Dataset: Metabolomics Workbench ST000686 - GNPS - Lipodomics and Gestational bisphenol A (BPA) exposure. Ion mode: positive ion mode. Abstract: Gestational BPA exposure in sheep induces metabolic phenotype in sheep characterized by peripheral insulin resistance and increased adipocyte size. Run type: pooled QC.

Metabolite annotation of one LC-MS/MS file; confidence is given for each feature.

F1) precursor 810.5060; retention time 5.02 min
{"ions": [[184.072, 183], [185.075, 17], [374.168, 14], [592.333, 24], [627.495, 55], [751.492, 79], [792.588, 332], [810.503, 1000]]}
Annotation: Precursor ion composition C47H73NO8P+; no structure assigned.
Peak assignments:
m/z 810.503 precursor
m/z 184.072 C5H15NO4P+

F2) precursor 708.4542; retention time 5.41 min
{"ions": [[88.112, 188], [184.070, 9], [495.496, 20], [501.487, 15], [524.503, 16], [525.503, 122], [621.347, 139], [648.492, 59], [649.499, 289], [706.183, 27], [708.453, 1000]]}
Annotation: Not annotated.

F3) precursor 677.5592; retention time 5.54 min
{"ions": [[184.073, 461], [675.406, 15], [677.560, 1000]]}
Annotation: SM 32:0;O2, C37H77N2O6P, [M+H]+; sphingomyelin by its class-specific fragments.
Peak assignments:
m/z 677.560 precursor
m/z 184.073 C5H15NO4P+

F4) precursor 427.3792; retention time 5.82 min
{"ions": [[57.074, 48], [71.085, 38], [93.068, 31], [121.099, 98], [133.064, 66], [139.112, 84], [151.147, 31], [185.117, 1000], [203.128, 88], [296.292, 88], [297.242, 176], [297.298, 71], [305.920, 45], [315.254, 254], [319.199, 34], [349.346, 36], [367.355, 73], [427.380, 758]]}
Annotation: Ion C26H51O4+, likely [M+H]+ of C26H50O4; structure open. Class: Fatty Acyls. Confidence 0.97.
Chance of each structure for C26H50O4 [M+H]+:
Dioctyl sebacate, CCCCCCCCOC(=O)CCCCCCCCC(=O)OCCCCCCCC, p=0.30
bis (2ethylhexyl) sebacate, CCCCC(CC)COC(=O)CCCCCCCCC(=O)OCC(CC)CCCC, p=0.14
bis(6-methylheptyl) decanedioate, CC(C)CCCCCOC(=O)CCCCCCCCC(=O)OCCCCCC(C)C, p=0.04
other, p=0.52
Peak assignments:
m/z 427.380 precursor
m/z 367.355 C24H47O2+ loss of C2H4O2
m/z 315.254 C18H35O4+
m/z 297.242 C18H33O3+
m/z 203.128 C10H19O4+
m/z 185.117 C10H17O3+
m/z 139.112 C9H15O+
m/z 133.064 C9H9O+

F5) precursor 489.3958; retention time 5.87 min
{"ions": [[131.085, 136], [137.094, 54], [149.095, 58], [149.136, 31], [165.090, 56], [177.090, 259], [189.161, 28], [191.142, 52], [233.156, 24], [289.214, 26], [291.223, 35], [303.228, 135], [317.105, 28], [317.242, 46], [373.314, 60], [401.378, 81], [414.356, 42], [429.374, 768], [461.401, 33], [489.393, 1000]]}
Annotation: The ion is C31H53O4+. Confidence 0.98.
Peak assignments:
m/z 489.393 precursor
m/z 461.401 C30H53O3+ loss of CO
m/z 429.374 C29H49O2+ loss of C2H4O2
m/z 401.378 C28H49O+ loss of C3H4O3
m/z 191.142 C13H19O+
m/z 177.090 C11H13O2+
m/z 165.090 C10H13O2+
m/z 149.095 C10H13O+
m/z 131.085 C10H11+

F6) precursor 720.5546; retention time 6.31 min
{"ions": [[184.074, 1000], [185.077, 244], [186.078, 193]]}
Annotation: PC 31:0, C39H78NO8P, [M+H]+; phosphatidylcholine by its class-specific fragments.
Peak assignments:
m/z 184.074 C5H15NO4P+

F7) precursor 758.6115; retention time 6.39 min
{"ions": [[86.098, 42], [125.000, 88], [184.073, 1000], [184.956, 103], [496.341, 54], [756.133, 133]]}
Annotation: Formula only (level 4): ion C43H85NO7P+; adduct uncertain.
Peak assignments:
m/z 496.341 C24H51NO7P+
m/z 184.073 C5H15NO4P+
m/z 125.000 C2H6O4P+
m/z 86.098 C5H12N+

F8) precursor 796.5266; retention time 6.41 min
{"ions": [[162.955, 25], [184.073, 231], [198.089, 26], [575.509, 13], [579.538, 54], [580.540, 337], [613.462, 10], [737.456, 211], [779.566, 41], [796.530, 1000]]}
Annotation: No confident match or formula.

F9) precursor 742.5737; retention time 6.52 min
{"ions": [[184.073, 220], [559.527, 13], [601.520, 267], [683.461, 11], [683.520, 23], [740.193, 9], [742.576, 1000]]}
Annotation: [M+H]+ of PC O-34:3, C42H80NO7P (rule-based lipid annotation). Sum composition; the individual chains are not resolved.
Peak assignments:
m/z 742.576 precursor
m/z 601.520 C39H69O4+
m/z 184.073 C5H15NO4P+

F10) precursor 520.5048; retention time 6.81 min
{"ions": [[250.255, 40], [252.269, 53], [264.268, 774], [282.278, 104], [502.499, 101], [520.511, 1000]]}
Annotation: Ion C34H66NO2+, likely [M+H-H2O]+ of C34H67NO3; structure open. Confidence 0.96.
Peak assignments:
m/z 520.511 precursor
m/z 502.499 C34H64NO+ loss of H2O
m/z 282.278 C18H36NO+
m/z 264.268 C18H34N+
m/z 252.269 C17H34N+
m/z 250.255 C17H32N+

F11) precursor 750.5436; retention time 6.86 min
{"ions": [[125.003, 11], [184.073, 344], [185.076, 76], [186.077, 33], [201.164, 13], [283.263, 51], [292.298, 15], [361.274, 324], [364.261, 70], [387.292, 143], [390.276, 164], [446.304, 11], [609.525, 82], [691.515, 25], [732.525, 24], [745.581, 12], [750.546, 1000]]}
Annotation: The ion is C43H77NO7P+. Confidence 0.95.
Peak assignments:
m/z 750.546 precursor
m/z 609.525 C41H69O3+
m/z 361.274 C23H37O3+
m/z 292.298 C20H38N+
m/z 283.263 C18H35O2+
m/z 184.073 C5H15NO4P+

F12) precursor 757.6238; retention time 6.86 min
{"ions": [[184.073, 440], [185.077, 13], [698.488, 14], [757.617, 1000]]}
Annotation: Fragments are those of a sphingomyelin. Mass fits SM 38:2;O2, C43H85N2O6P, as [M+H]+.
Peak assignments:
m/z 757.617 precursor
m/z 184.073 C5H15NO4P+

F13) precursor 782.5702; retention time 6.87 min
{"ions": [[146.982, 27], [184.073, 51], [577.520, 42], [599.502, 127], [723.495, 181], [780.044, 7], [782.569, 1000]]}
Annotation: Lipid PC 34:1 (C42H82NO8P, [M+Na]+); chains and positions are not fixed. Confidence 0.95.
Peak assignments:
m/z 782.569 precursor
m/z 723.495 C39H73NaO8P+ loss of C3H9N
m/z 146.982 C2H5NaO4P+

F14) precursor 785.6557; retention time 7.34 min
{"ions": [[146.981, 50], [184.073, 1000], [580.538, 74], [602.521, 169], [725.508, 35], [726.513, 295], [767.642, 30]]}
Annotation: Lipid SM 40:2;O2 (C45H89N2O6P, [M+H]+); chains and positions are not fixed. Confidence 0.98.
Peak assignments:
m/z 184.073 C5H15NO4P+

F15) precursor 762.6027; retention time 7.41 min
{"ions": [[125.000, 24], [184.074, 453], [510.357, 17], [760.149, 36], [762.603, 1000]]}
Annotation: PC 34:0, C42H84NO8P, [M+H]+; phosphatidylcholine by its class-specific fragments.
Peak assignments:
m/z 762.603 precursor
m/z 184.074 C5H15NO4P+
m/z 125.000 C2H6O4P+

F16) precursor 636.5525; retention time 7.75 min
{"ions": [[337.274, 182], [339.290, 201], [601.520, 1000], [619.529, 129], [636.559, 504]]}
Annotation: Ion C39H74NO5+, likely [M+NH4]+ of C39H70O5; structure open. Confidence 0.99.
Peak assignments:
m/z 636.559 precursor
m/z 619.529 C39H71O5+ loss of NH3
m/z 601.520 C39H69O4+ loss of H2O + NH3
m/z 339.290 C21H39O3+
m/z 337.274 C21H37O3+

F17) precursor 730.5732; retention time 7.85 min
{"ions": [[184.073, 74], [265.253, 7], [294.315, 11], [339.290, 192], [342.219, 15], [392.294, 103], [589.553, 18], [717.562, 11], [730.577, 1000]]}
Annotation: The ion is C41H81NO7P+. Class: Glycerophospholipids. Confidence 1.00.
Peak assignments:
m/z 730.577 precursor
m/z 589.553 C39H73O3+
m/z 339.290 C21H39O3+
m/z 294.315 C20H40N+
m/z 184.073 C5H15NO4P+

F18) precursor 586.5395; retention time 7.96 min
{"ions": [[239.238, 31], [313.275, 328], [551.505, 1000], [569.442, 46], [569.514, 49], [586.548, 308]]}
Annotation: Head-group and chain ions give diacylglycerol: DG 16:0_16:0, C35H68O5, [M+NH4]+. Branching and the place of the chain on the backbone are not determined.
Peak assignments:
m/z 569.514 C35H69O5+ loss of NH3
m/z 551.505 C35H67O4+ loss of H2O + NH3
m/z 313.275 C19H37O3+

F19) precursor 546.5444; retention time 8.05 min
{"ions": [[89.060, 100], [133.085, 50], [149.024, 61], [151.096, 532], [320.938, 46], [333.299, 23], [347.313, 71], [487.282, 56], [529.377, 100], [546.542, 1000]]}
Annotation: No annotation.

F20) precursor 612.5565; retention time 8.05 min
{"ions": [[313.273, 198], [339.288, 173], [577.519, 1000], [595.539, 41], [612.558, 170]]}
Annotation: Ion C37H74NO5+, likely [M+NH4]+ of C37H70O5; structure open. Confidence 0.97.
Peak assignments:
m/z 612.558 precursor
m/z 577.519 C37H69O4+ loss of H2O + NH3
m/z 339.288 C21H39O3+
m/z 313.273 C19H37O3+

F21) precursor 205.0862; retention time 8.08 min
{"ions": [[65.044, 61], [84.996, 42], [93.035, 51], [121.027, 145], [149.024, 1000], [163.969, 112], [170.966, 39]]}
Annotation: The ion is C12H13O3+. Confidence 1.00.
Peak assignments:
m/z 149.024 C8H5O3+ loss of C4H8
m/z 121.027 C7H5O2+ loss of C5H8O

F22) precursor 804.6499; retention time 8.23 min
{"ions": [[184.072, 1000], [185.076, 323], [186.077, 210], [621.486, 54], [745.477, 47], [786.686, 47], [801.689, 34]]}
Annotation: PC 37:0, C45H90NO8P, [M+H]+; phosphatidylcholine by its class-specific fragments.
Peak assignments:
m/z 621.486 C34H70O7P+
m/z 184.072 C5H15NO4P+
